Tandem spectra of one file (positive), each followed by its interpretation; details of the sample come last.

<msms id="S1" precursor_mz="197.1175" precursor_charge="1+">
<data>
<ion MZ="93.0701" intensity="7" assignment="C7H9+"/>
<ion MZ="95.0493" intensity="100" assignment="C6H7O+"/>
<ion MZ="109.1014" intensity="9" assignment="C8H13+ (C3H4O3 lost)"/>
<ion MZ="119.0857" intensity="12" assignment="C9H11+ (C2H6O3 lost)"/>
<ion MZ="133.1014" intensity="27" assignment="C10H13+ (CH2O2 + H2O lost)"/>
<ion MZ="137.0963" intensity="13" assignment="C9H13O+ (C2H4O2 lost)"/>
<ion MZ="141.0548" intensity="100" assignment="C7H9O3+ (C4H8 lost)"/>
<ion MZ="152.1073" intensity="16"/>
<ion MZ="179.1068" intensity="28" assignment="C11H15O2+ (H2O lost)"/>
<ion MZ="197.1156" intensity="18" assignment="C11H17O3+ (precursor)"/>
</data>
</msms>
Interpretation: Ion formula C11H17O3+; adduct and structure open. RT = 2.3 min

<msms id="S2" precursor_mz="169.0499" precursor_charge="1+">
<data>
<ion MZ="81.0702" intensity="18" assignment="C6H9+ (C2O4 lost)"/>
<ion MZ="109.0286" intensity="18" assignment="C6H5O2+ (C2H4O2 lost)"/>
<ion MZ="109.0650" intensity="31"/>
<ion MZ="113.0599" intensity="60" assignment="C6H9O2+ (C2O2 lost)"/>
<ion MZ="123.0807" intensity="19"/>
<ion MZ="137.0237" intensity="42" assignment="C7H5O3+ (CH4O lost)"/>
<ion MZ="141.0549" intensity="80" assignment="C7H9O3+ (CO lost)"/>
<ion MZ="151.0394" intensity="16" assignment="C8H7O3+ (H2O lost)"/>
<ion MZ="155.0342" intensity="39" assignment="C7H7O4+ (CH2 lost)"/>
<ion MZ="169.0498" intensity="100" assignment="C8H9O4+ (precursor)"/>
</data>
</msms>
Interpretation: Ion formula C8H9O4+; adduct and structure open. RT = 2.4 min

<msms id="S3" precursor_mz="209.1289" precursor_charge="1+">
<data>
<ion MZ="89.0599" intensity="9"/>
<ion MZ="94.0653" intensity="7" assignment="C6H8N+"/>
<ion MZ="96.0810" intensity="13" assignment="C6H10N+"/>
<ion MZ="122.0602" intensity="4" assignment="C7H8NO+ (C4H9NO lost)"/>
<ion MZ="140.0709" intensity="9" assignment="C7H10NO2+ (C4H7N lost)"/>
<ion MZ="163.1234" intensity="34" assignment="C10H15N2+ (CH2O2 lost)"/>
<ion MZ="181.0497" intensity="3"/>
<ion MZ="191.1192" intensity="5" assignment="C11H15N2O+ (H2O lost)"/>
<ion MZ="192.1022" intensity="4" assignment="C11H14NO2+ (NH3 lost)"/>
<ion MZ="209.1290" intensity="100" assignment="C11H17N2O2+ (precursor)"/>
</data>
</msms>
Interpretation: Ion formula C11H17N2O2+; adduct and structure open. RT = 2.4 min

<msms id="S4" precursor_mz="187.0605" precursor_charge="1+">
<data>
<ion MZ="81.0702" intensity="7" assignment="C6H9+"/>
<ion MZ="83.0494" intensity="4" assignment="C5H7O+"/>
<ion MZ="89.0711" intensity="15"/>
<ion MZ="127.0392" intensity="100" assignment="C6H7O3+ (C2H4O2 lost)"/>
<ion MZ="137.0236" intensity="5" assignment="C7H5O3+ (CH6O2 lost)"/>
<ion MZ="141.0549" intensity="5" assignment="C7H9O3+ (CH2O2 lost)"/>
<ion MZ="155.0342" intensity="60" assignment="C7H7O4+ (CH4O lost)"/>
<ion MZ="169.0500" intensity="25" assignment="C8H9O4+ (H2O lost)"/>
<ion MZ="169.1341" intensity="4"/>
<ion MZ="187.0616" intensity="4" assignment="C8H11O5+ (precursor)"/>
</data>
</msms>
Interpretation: C8H11O5+; most likely C8H10O5 as [M+H]+. No structure assigned. RT = 2.4 min.
Ranked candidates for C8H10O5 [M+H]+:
  5,6-dimethoxybenzene-1,2,4-triol, COc1c(O)cc(O)c(O)c1OC, p=0.08
  3,6-dimethoxybenzene-1,2,4-triol, COc1cc(O)c(OC)c(O)c1O (in silico), p=0.07
  2,4-dimethoxybenzene-1,3,5-triol, COc1c(O)cc(O)c(OC)c1O, p=0.04
  4R-Talactone B, COC(=O)CC1=C(O)C(=O)OC1C, p=0.04
  other, p=0.77

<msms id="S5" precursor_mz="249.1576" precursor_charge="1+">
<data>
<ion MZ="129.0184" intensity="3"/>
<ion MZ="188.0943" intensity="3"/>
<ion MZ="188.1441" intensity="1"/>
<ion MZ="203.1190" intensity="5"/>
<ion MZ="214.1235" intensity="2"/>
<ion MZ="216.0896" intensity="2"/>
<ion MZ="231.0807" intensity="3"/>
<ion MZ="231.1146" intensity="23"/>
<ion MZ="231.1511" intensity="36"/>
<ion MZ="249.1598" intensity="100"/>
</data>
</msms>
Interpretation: Unassigned. RT = 2.5 min

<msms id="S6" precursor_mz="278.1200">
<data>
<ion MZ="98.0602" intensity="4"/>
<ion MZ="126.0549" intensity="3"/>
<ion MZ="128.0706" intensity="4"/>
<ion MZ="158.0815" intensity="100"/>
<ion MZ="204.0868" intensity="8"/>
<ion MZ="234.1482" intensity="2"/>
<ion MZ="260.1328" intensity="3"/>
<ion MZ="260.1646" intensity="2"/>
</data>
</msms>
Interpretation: No confident match or formula. RT = 2.5 min

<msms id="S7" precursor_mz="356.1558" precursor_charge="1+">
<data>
<ion MZ="83.0130" intensity="5" assignment="C4H3O2+"/>
<ion MZ="99.0442" intensity="4" assignment="C5H7O2+"/>
<ion MZ="101.0235" intensity="10" assignment="C4H5O3+"/>
<ion MZ="111.0078" intensity="18" assignment="C5H3O3+"/>
<ion MZ="111.0442" intensity="100" assignment="C6H7O2+"/>
<ion MZ="115.0390" intensity="3"/>
<ion MZ="129.0547" intensity="3"/>
<ion MZ="133.0496" intensity="3"/>
<ion MZ="143.0341" intensity="55" assignment="C6H7O4+"/>
<ion MZ="271.0813" intensity="6" assignment="C12H15O7+ (CH11NO3 lost)"/>
</data>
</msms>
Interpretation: C13H26NO10+; most likely C13H22O10 as [M+NH4]+. No structure assigned. Likely class: Organooxygen compounds. RT = 2.5 min

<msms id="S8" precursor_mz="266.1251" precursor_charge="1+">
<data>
<ion MZ="150.0777" intensity="100" assignment="C6H8N5+"/>
<ion MZ="248.0904" intensity="2"/>
<ion MZ="248.1287" intensity="3"/>
<ion MZ="266.1259" intensity="11" assignment="C11H16N5O3+ (precursor)"/>
</data>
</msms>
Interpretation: C11H16N5O3+; most likely C11H15N5O3 as [M+H]+. No structure assigned. RT = 2.5 min

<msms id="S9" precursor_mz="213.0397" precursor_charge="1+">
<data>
<ion MZ="109.0286" intensity="4"/>
<ion MZ="139.0028" intensity="54"/>
<ion MZ="151.0392" intensity="15" assignment="C8H7O3+ (CH2O3 lost)"/>
<ion MZ="153.0185" intensity="4" assignment="C7H5O4+ (C2H4O2 lost)"/>
<ion MZ="153.0553" intensity="2"/>
<ion MZ="157.0135" intensity="6" assignment="C6H5O5+ (C3H4O lost)"/>
<ion MZ="181.0134" intensity="100" assignment="C8H5O5+ (CH4O lost)"/>
<ion MZ="195.0291" intensity="17" assignment="C9H7O5+ (H2O lost)"/>
<ion MZ="213.0399" intensity="12" assignment="C9H9O6+ (precursor)"/>
</data>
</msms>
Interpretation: Ion formula C9H9O6+; adduct and structure open. RT = 2.6 min

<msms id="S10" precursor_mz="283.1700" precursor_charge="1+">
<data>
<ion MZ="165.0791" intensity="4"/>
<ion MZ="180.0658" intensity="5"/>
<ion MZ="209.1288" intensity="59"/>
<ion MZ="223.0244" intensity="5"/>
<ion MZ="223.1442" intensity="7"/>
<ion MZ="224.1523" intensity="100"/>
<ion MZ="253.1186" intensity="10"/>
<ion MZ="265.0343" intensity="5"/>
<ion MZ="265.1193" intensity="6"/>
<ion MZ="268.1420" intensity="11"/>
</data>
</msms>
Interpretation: Unassigned. RT = 2.7 min

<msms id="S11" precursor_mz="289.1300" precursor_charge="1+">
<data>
<ion MZ="116.0456" intensity="8" assignment="C3H6N3O2+"/>
<ion MZ="130.0657" intensity="6" assignment="C9H8N+"/>
<ion MZ="146.0603" intensity="10" assignment="C9H8NO+"/>
<ion MZ="159.0920" intensity="20" assignment="C10H11N2+"/>
<ion MZ="170.0603" intensity="14" assignment="C11H8NO+"/>
<ion MZ="184.0874" intensity="6" assignment="C11H10N3+"/>
<ion MZ="188.0709" intensity="98" assignment="C11H10NO2+"/>
<ion MZ="201.1027" intensity="16" assignment="C12H13N2O+ (C2H4N2O2 lost)"/>
<ion MZ="230.0933" intensity="7" assignment="C12H12N3O2+ (C2H5NO lost)"/>
<ion MZ="289.1288" intensity="100" assignment="C14H17N4O3+ (precursor)"/>
</data>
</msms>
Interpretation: C14H17N4O3+; most likely C14H16N4O3 as [M+H]+. No structure assigned. RT = 2.8 min

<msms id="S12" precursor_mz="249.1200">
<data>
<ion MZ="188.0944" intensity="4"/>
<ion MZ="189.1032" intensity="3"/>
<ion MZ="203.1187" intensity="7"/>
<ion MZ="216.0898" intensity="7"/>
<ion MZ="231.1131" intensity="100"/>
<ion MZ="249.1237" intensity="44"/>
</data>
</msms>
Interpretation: Unknown. RT = 2.9 min

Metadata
Source given for the study: environmental samples
Mass spectrometer: Q Exactive
Extract: solid-phase extraction (PPL)
Material: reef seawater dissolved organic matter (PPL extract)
Setting: coral reef, Moorea
Study: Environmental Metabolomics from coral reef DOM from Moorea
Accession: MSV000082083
